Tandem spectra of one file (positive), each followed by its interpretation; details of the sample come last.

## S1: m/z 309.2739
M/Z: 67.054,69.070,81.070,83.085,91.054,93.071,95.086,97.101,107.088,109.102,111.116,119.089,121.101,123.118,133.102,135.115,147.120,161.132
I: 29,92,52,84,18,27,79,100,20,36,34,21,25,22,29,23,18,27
assignment: C5H7+,C5H9+,C6H9+,C6H11+,C7H7+,C7H9+,C7H11+,C7H13+,-,C8H13+,C8H15+,-,C9H13+,C9H15+,C10H13+,-,-,C12H17+
Ion formula C20H37O2+; adduct and structure open. Class: Fatty Acyls. RT 890 s.

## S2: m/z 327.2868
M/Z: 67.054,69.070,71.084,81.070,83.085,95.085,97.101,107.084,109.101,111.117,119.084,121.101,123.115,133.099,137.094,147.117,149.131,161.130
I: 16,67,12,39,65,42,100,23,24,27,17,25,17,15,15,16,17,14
assignment: C5H7+,C5H9+,C5H11+,C6H9+,C6H11+,C7H11+,C7H13+,-,C8H13+,C8H15+,C9H11+,C9H13+,-,-,-,C11H15+,-,-
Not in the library, but it fragments like Methyl 12-hydroxyoctadecanoate (CCCCCCC(O)CCCCCCCCCCC(=O)OC) offset by +12.0000 = +C. So [M+H]+ of C20H38O3. Treat the relationship as a lead only. RT 1066 s.

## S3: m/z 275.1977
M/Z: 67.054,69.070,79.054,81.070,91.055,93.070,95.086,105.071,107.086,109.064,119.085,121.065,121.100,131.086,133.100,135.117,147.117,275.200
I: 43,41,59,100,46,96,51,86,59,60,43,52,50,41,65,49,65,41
assignment: C5H7+,C5H9+,C6H7+,C6H9+,C7H7+,C7H9+,C7H11+,C8H9+,C8H11+,C7H9O+,C9H11+,C8H9O+,C9H13+,C10H11+,C10H13+,C10H15+,C11H15+,precursor
Ion formula C18H27O2+; adduct and structure open. Class: Fatty Acyls. RT 859 s.

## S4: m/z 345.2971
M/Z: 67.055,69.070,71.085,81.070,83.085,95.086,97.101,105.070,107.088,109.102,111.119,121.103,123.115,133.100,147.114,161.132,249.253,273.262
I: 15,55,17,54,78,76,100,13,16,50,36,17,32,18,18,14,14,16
assignment: C5H7+,C5H9+,C5H11+,C6H9+,C6H11+,C7H11+,C7H13+,C8H9+,-,C8H13+,-,C9H13+,-,C10H13+,-,C12H17+,-,-
C20H41O4+; most likely C20H40O4 as [M+H]+. No structure assigned. Class: Fatty Acyls. RT 989 s.

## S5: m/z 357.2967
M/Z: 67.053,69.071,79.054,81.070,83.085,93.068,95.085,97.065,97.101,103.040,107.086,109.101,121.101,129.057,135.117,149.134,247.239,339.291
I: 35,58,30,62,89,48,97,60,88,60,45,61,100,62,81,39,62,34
assignment: C5H7+,C5H9+,C6H7+,C6H9+,C6H11+,C7H9+,C7H11+,C6H9O+,C7H13+,C4H7O3+,C8H11+,C8H13+,C9H13+,C6H9O3+,C10H15+,C11H17+,-,C21H39O3+ (loss of H2O)
Ion formula C21H41O4+; adduct and structure open. Class: Glycerolipids. RT 1044 s.

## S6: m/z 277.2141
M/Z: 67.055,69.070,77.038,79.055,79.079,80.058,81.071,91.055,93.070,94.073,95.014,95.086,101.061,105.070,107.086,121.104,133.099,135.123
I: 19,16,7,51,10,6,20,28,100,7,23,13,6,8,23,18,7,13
assignment: C5H7+,C5H9+,C6H5+,C6H7+,-,-,C6H9+,C7H7+,C7H9+,-,C5H3O2+,C7H11+,C5H9O2+,C8H9+,C8H11+,-,-,-
Ion formula C18H29O2+; adduct and structure open. Class: Fatty Acyls. RT 896 s.

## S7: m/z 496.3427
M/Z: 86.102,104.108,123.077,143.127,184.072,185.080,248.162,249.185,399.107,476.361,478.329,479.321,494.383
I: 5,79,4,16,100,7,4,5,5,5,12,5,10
assignment: -,C5H14NO+,-,-,C5H15NO4P+,C9H13O4+,-,C16H25O2+,-,-,C24H49NO6P+ (loss of H2O),-,-
Ion formula C24H51NO7P+; adduct and structure open. Class: Glycerophospholipids. RT 973 s.

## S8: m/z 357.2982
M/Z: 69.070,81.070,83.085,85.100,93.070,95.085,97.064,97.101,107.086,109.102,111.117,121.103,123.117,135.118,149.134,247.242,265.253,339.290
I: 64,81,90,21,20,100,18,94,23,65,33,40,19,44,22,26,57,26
assignment: C5H9+,C6H9+,C6H11+,C6H13+,C7H9+,C7H11+,C6H9O+,C7H13+,C8H11+,C8H13+,C8H15+,-,C9H15+,C10H15+,C11H17+,C18H31+,C18H33O+ (loss of C3H8O3),C21H39O3+ (loss of H2O)
C21H41O4+; most likely C21H40O4 as [M+H]+. No structure assigned. Class: Fatty Acyls. RT 964 s.
Candidates for C21H40O4 [M+H]+, with the chance of each: Japanic acid, O=C(O)CCCCCCCCCCCCCCCCCCCC(=O)O: 0.46; not listed: 0.54

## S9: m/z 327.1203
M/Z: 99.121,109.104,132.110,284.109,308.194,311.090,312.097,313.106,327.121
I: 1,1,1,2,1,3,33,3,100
assignment: -,-,-,-,-,C18H15O5+ (loss of CH4),-,C18H17O5+ (loss of CH2),precursor
C19H19O5+; most likely C19H18O5 as [M+H]+. No structure assigned. RT 1019 s.

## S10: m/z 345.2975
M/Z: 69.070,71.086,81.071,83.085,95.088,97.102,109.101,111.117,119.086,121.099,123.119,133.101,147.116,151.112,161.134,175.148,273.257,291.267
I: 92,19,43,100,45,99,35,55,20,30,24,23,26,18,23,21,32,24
assignment: C5H9+,C5H11+,C6H9+,C6H11+,-,C7H13+,C8H13+,C8H15+,C9H11+,-,-,C10H13+,C11H15+,C10H15O+,C12H17+,C13H19+,C20H33+ (loss of H8O4),C20H35O+ (loss of 3 H2O)
C20H41O4+; most likely C20H40O4 as [M+H]+. No structure assigned. Class: Fatty Acyls. RT 881 s.

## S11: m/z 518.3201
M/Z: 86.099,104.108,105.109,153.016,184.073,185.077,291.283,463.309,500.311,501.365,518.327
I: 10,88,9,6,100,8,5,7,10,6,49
assignment: C5H12N+,C5H14NO+,-,-,C5H15NO4P+,-,-,-,C26H47NO6P+ (loss of H2O),-,precursor
LPC 18:3, C26H48NO7P, [M+H]+; lysophosphatidylcholine by its class-specific fragments. RT 863 s.

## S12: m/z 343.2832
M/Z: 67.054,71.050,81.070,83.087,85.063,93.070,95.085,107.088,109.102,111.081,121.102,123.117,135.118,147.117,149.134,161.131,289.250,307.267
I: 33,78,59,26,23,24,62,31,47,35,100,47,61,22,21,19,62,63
assignment: C5H7+,-,C6H9+,C6H11+,-,C7H9+,C7H11+,C8H11+,C8H13+,-,C9H13+,C9H15+,C10H15+,C11H15+,C11H17+,C12H17+,C20H33O+ (loss of 3 H2O),C20H35O2+ (loss of 2 H2O)
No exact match. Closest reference: 11-deoxy Prostaglandin F1-beta, CCCCCC(O)C=CC1CCC(O)C1CCCCCCC(=O)O ([M+H]+ 341.2686), shifted by +2.0157 (+H2). That gives C20H38O4 ([M+H]+). The link is tentative. RT 922 s.

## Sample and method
Species: Myoporum bateae
Instrument: micrOTOF-Q II
Preparation in this study: Leaf material extracted (weight normalised), 50% acetonitrile extract, LC-MS/MS on micrOTOF-Q II, used for feature-based molecular networking.
Phylogenetic clade: ag
Material: leaf extract
Setting: southeastern temperate
Data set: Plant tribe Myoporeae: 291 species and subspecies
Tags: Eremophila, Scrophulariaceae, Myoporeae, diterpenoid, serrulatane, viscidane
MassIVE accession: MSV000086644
